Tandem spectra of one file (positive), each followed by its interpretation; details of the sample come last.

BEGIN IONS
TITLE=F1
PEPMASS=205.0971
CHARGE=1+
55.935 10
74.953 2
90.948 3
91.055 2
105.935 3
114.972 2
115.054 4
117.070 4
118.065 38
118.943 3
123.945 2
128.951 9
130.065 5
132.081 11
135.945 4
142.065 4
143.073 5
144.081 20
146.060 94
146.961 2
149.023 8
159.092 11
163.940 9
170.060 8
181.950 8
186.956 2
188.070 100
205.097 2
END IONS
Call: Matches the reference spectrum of Tryptophan. Formula C11H12N2O2, ion [M+H]+, structure NC(Cc1c[nH]c2ccccc12)C(=O)O. Retention 2.8 min.
Fragment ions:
  91.055 C7H7+
  115.054 C9H7+
  117.070 C9H9+
  118.065 C8H8N+ (*c1c[nH]c2ccccc12)
  130.065 C9H8N+ indolylmethyl (quinolinium)
  132.081 C9H10N+ (*Cc1c[nH]c2ccccc12)
  142.065 C10H8N+
  144.081 C10H10N+
  146.060 C9H8NO+
  159.092 C10H11N2+ tryptophan immonium
  170.060 C11H8NO+
  188.070 C11H10NO2+
  205.097 precursor

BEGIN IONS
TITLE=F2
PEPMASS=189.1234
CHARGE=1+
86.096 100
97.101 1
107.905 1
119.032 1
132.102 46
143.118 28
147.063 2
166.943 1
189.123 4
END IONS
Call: C8H17N2O3+; most likely C8H16N2O3 as [M+H]+. No structure assigned. Likely class: Carboxylic acids and derivatives. Retention 2.8 min.
Fragment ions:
  86.096 C5H12N+
  132.102 C6H14NO2+
  143.118 C7H15N2O+
  189.123 precursor
Candidates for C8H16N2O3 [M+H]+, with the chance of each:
  Gly-Ile, CCC(C)C(NC(=O)CN)C(=O)O, p=16%
  Gly-Leu, CC(C)CC(NC(=O)CN)C(=O)O, p=12%
  not listed, p=72%

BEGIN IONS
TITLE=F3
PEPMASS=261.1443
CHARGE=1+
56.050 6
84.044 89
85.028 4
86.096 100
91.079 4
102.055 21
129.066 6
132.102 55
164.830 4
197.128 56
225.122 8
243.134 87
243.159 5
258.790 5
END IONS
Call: C11H21N2O5+; most likely C11H20N2O5 as [M+H]+. No structure assigned. Likely class: Carboxylic acids and derivatives. Retention 2.8 min.
Fragment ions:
  56.050 C3H6N+
  84.044 C4H6NO+
  85.028 C4H5O2+
  86.096 C5H12N+
  102.055 C4H8NO2+
  129.066 C5H9N2O2+
  132.102 C6H14NO2+
  197.128 C10H17N2O2+
  225.122 C11H17N2O3+
  243.134 C11H19N2O4+
Candidates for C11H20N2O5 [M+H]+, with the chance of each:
  glutamylisoleucine, CCC(C)C(NC(=O)C(N)CCC(=O)O)C(=O)O, p=43%
  Glu-Leu, CC(C)CC(NC(=O)C(N)CCC(=O)O)C(=O)O, p=3%
  gamma-Glu-Ile, CCC(C)C(NC(=O)CCC(N)C(=O)O)C(=O)O, p=3%
  not listed, p=51%

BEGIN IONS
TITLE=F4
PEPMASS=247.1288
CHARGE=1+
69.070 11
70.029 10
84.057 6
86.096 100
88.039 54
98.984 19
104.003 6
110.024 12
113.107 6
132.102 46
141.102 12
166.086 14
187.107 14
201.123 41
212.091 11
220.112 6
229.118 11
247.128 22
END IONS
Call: C10H18N2O5, [M+H]+: aspartylleucine or an isomer (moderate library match). OC(=O)CC(N)C(=O)NC(CC(C)C)C(=O)O. (Carboxylic acids and derivatives). Retention 2.8 min.
Fragment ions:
  69.070 C5H9+
  70.029 C3H4NO+
  86.096 C5H12N+
  88.039 C3H6NO2+
  110.024 C5H4NO2+
  113.107 C6H13N2+
  132.102 C6H14NO2+
  141.102 C7H13N2O+
  166.086 C9H12NO2+
  187.107 C8H15N2O3+
  201.123 C9H17N2O3+
  212.091 C10H14NO4+
  229.118 C10H17N2O4+
  247.128 precursor

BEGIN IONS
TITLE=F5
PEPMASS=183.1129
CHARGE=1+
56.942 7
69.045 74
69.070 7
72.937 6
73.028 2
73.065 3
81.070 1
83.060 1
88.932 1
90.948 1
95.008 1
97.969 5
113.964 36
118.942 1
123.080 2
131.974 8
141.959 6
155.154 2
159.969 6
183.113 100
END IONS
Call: Ion formula C9H15N2O2+; adduct and structure open. This ion alone may not settle the call. Retention 2.8 min.
Fragment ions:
  69.045 C3H5N2+
  69.070 C5H9+
  183.113 precursor

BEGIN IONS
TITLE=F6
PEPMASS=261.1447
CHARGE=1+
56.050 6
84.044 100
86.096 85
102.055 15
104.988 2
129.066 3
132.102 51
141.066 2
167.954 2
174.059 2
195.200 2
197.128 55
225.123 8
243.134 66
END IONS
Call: C11H21N2O5+; most likely C11H20N2O5 as [M+H]+. No structure assigned. Likely class: Carboxylic acids and derivatives. Retention 2.9 min.
Fragment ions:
  56.050 C3H6N+
  84.044 C4H6NO+
  86.096 C5H12N+
  102.055 C4H8NO2+
  132.102 C6H14NO2+
  197.128 C10H17N2O2+
  225.123 C11H17N2O3+
  243.134 C11H19N2O4+
Candidates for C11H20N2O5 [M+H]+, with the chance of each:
  glutamylisoleucine, CCC(C)C(NC(=O)C(N)CCC(=O)O)C(=O)O, p=43%
  Glu-Leu, CC(C)CC(NC(=O)C(N)CCC(=O)O)C(=O)O, p=3%
  gamma-Glu-Ile, CCC(C)C(NC(=O)CCC(N)C(=O)O)C(=O)O, p=3%
  not listed, p=51%

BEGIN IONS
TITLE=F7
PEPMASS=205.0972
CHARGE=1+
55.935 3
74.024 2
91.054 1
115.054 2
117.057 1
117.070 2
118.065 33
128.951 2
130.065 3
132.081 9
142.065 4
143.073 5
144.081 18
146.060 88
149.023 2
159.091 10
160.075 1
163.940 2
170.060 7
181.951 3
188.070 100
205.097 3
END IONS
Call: Putatively Tryptophan (C11H12N2O2, [M+H]+): NC(Cc1c[nH]c2ccccc12)C(=O)O. Retention 2.9 min.
Fragment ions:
  74.024 C2H4NO2+
  91.054 C7H7+
  115.054 C9H7+
  117.070 C9H9+
  118.065 C8H8N+ (*c1c[nH]c2ccccc12)
  130.065 C9H8N+ indolylmethyl (quinolinium)
  132.081 C9H10N+ (*Cc1c[nH]c2ccccc12)
  142.065 C10H8N+
  144.081 C10H10N+
  146.060 C9H8NO+
  159.091 C10H11N2+ tryptophan immonium
  160.075 C10H10NO+
  170.060 C11H8NO+
  188.070 C11H10NO2+
  205.097 precursor

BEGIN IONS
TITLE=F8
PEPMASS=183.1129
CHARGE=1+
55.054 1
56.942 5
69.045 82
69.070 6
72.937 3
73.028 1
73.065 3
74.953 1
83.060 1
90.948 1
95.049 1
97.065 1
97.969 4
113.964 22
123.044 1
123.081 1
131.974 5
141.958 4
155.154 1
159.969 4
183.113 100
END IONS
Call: Ion formula C9H15N2O2+; adduct and structure open. This ion alone may not settle the call. Retention 2.9 min.
Fragment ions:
  69.045 C3H5N2+
  69.070 C5H9+
  183.113 precursor

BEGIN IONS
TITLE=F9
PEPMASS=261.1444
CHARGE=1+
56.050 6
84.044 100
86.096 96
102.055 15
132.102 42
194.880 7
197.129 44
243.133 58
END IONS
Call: C11H21N2O5+; most likely C11H20N2O5 as [M+H]+. No structure assigned. Likely class: Carboxylic acids and derivatives. Retention 2.9 min.
Fragment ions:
  56.050 C3H6N+
  84.044 C4H6NO+
  86.096 C5H12N+
  102.055 C4H8NO2+
  132.102 C6H14NO2+
  197.129 C10H17N2O2+
  243.133 C11H19N2O4+
Candidates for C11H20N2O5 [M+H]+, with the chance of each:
  glutamylisoleucine, CCC(C)C(NC(=O)C(N)CCC(=O)O)C(=O)O, p=43%
  Glu-Leu, CC(C)CC(NC(=O)C(N)CCC(=O)O)C(=O)O, p=3%
  gamma-Glu-Ile, CCC(C)C(NC(=O)CCC(N)C(=O)O)C(=O)O, p=3%
  not listed, p=51%

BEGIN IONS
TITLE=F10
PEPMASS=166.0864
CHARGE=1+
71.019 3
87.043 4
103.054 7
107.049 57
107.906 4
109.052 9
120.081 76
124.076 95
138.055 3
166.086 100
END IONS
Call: Ion formula C9H12NO2+; adduct and structure open. Possibly formed in the source. Retention 3.0 min.
Fragment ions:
  103.054 C8H7+
  107.049 C7H7O+
  120.081 C8H10N+
  124.076 C7H10NO+
  166.086 precursor

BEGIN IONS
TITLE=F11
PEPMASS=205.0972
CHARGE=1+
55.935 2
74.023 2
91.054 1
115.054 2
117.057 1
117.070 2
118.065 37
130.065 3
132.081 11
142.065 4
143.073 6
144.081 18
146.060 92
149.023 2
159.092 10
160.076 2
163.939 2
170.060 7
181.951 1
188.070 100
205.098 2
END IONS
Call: Neutral formula C11H12N2O2 ([M+H]+); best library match Tryptophan, SMILES NC(Cc1c[nH]c2ccccc12)C(=O)O. Class: Organoheterocyclic compounds / Indoles and derivatives. Retention 3.0 min.
Fragment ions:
  74.023 C2H4NO2+
  91.054 C7H7+
  115.054 C9H7+
  117.070 C9H9+
  118.065 C8H8N+ (*c1c[nH]c2ccccc12)
  130.065 C9H8N+ indolylmethyl (quinolinium)
  132.081 C9H10N+ (*Cc1c[nH]c2ccccc12)
  142.065 C10H8N+
  144.081 C10H10N+
  146.060 C9H8NO+
  159.092 C10H11N2+ tryptophan immonium
  160.076 C10H10NO+
  170.060 C11H8NO+
  188.070 C11H10NO2+
  205.098 precursor

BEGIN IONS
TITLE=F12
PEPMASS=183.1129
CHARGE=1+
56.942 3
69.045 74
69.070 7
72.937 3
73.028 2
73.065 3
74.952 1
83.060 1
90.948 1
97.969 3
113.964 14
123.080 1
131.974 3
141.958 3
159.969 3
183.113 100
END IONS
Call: Ion formula C9H15N2O2+; adduct and structure open. This ion alone may not settle the call. Retention 3.0 min.
Fragment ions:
  69.045 C3H5N2+
  69.070 C5H9+
  183.113 precursor

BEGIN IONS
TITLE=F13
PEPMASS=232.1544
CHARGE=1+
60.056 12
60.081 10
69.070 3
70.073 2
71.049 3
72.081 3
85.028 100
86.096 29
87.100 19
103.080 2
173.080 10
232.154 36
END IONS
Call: acylcarnitine; CAR 4:0; C11H21NO4; [M+H]+. Retention 3.0 min.
Fragment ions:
  60.081 C3H10N+
  85.028 C4H5O2+
  86.096 C5H12N+
  173.080 C8H13O4+
  232.154 precursor

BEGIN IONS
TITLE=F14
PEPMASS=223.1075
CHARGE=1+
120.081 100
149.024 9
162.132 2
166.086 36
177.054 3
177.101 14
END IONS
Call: Glycyl-phenylalanine, NCC(=O)NC(Cc1ccccc1)C(=O)O or a close isomer (C11H14N2O3, [M+H]+). Retention 3.0 min.
Fragment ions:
  120.081 C8H10N+
  149.024 C8H5O3+
  166.086 C9H12NO2+
  177.101 C10H13N2O+
Candidates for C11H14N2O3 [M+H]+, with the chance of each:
  Glycyl-phenylalanine, NCC(=O)NC(Cc1ccccc1)C(=O)O, p=93%
  not listed, p=7%

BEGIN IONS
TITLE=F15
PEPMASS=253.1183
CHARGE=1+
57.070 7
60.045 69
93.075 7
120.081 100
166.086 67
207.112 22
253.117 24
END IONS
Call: Ser-phe, NC(CO)C(=O)NC(Cc1ccccc1)C(=O)O or a close isomer (C12H16N2O4, [M+H]+). Likely class: Carboxylic acids and derivatives. Retention 3.0 min.
Fragment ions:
  57.070 C4H9+
  60.045 C2H6NO+
  120.081 C8H10N+
  166.086 C9H12NO2+
  207.112 C11H15N2O2+
  253.117 precursor
Candidates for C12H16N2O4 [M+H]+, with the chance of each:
  Ser-phe, NC(CO)C(=O)NC(Cc1ccccc1)C(=O)O, p=93%
  not listed, p=7%

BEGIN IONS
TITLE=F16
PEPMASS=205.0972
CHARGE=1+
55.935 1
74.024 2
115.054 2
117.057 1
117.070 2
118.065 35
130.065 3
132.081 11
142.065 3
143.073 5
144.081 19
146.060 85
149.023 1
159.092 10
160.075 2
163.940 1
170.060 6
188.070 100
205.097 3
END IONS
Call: Putatively Tryptophan (C11H12N2O2, [M+H]+): NC(Cc1c[nH]c2ccccc12)C(=O)O Isomers are not excluded. Retention 3.0 min.
Fragment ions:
  74.024 C2H4NO2+
  115.054 C9H7+
  117.070 C9H9+
  118.065 C8H8N+ (*c1c[nH]c2ccccc12)
  130.065 C9H8N+ indolylmethyl (quinolinium)
  132.081 C9H10N+ (*Cc1c[nH]c2ccccc12)
  142.065 C10H8N+
  144.081 C10H10N+
  146.060 C9H8NO+
  159.092 C10H11N2+ tryptophan immonium
  160.075 C10H10NO+
  170.060 C11H8NO+
  188.070 C11H10NO2+
  205.097 precursor

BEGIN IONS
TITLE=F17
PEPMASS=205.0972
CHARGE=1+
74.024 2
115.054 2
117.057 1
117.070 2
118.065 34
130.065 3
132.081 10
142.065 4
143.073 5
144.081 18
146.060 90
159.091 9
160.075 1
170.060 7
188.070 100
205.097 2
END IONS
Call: Level 2: Tryptophan | C11H12N2O2 | [M+H]+ | NC(Cc1c[nH]c2ccccc12)C(=O)O. Retention 3.1 min.
Fragment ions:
  74.024 C2H4NO2+
  115.054 C9H7+
  117.070 C9H9+
  118.065 C8H8N+ (*c1c[nH]c2ccccc12)
  130.065 C9H8N+ indolylmethyl (quinolinium)
  132.081 C9H10N+ (*Cc1c[nH]c2ccccc12)
  142.065 C10H8N+
  144.081 C10H10N+
  146.060 C9H8NO+
  159.091 C10H11N2+ tryptophan immonium
  160.075 C10H10NO+
  170.060 C11H8NO+
  188.070 C11H10NO2+
  205.097 precursor

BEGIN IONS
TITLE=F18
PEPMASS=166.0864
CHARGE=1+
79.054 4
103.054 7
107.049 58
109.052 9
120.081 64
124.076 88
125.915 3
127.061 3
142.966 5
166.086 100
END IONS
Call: Ion formula C9H12NO2+; adduct and structure open. Possibly formed in the source. Retention 3.1 min.
Fragment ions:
  79.054 C6H7+
  103.054 C8H7+
  107.049 C7H7O+
  120.081 C8H10N+
  124.076 C7H10NO+
  166.086 precursor

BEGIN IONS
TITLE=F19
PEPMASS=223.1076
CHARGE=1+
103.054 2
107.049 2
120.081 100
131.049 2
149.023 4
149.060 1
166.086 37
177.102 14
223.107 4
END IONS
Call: Neutral formula C11H14N2O3 ([M+H]+); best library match Glycyl-L-phenylalanine, SMILES N(C(=O)CN)C(Cc1ccccc1)C(=O)O. Class: Carboxylic acids and derivatives. Retention 3.1 min.
Fragment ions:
  103.054 C8H7+
  120.081 C8H10N+ phenylalanine immonium
  131.049 C9H7O+
  149.060 C9H9O2+ (*C(Cc1ccccc1)C(=O)O)
  166.086 C9H12NO2+ (*NC(Cc1ccccc1)C(=O)O)
  177.102 C10H13N2O+
  223.107 precursor

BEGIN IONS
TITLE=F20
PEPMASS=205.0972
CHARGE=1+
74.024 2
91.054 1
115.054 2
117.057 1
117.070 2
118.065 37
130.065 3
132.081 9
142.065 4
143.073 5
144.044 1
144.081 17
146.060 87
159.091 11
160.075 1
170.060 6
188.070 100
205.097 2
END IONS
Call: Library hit: Tryptophan; C11H12N2O2; [M+H]+; NC(Cc1c[nH]c2ccccc12)C(=O)O. Retention 3.1 min.
Fragment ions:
  74.024 C2H4NO2+
  91.054 C7H7+
  115.054 C9H7+
  117.070 C9H9+
  118.065 C8H8N+ (*c1c[nH]c2ccccc12)
  130.065 C9H8N+ indolylmethyl (quinolinium)
  132.081 C9H10N+ (*Cc1c[nH]c2ccccc12)
  142.065 C10H8N+
  144.081 C10H10N+
  146.060 C9H8NO+
  159.091 C10H11N2+ tryptophan immonium
  160.075 C10H10NO+
  170.060 C11H8NO+
  188.070 C11H10NO2+
  205.097 precursor

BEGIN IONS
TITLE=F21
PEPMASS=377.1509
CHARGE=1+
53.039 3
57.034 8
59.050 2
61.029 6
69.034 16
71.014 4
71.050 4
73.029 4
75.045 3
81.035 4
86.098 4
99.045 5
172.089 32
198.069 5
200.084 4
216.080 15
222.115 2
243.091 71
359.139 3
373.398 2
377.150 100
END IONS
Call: Best formula C19H21FN2O5 as [M+H]+; not identified further. Retention 3.8 min.
Fragment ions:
  53.039 C4H5+
  57.034 C3H5O+
  71.014 C3H3O2+
  71.050 C4H7O+
  75.045 C3H7O2+
  81.035 C2H6FO2+
  216.080 C16H10N+
  243.091 C17H11N2+
  359.139 C19H20FN2O4+
  377.150 precursor

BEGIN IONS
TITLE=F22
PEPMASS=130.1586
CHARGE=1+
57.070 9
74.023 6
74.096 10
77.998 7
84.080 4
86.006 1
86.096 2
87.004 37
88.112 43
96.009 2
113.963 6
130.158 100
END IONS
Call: Ion formula C8H20N+; adduct and structure open. Retention 6.8 min.
Fragment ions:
  57.070 C4H9+
  74.096 C4H12N+
  88.112 C5H14N+
  130.158 precursor

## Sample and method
Sample origin: Mus musculus
MS platform: Q Exactive
Dataset: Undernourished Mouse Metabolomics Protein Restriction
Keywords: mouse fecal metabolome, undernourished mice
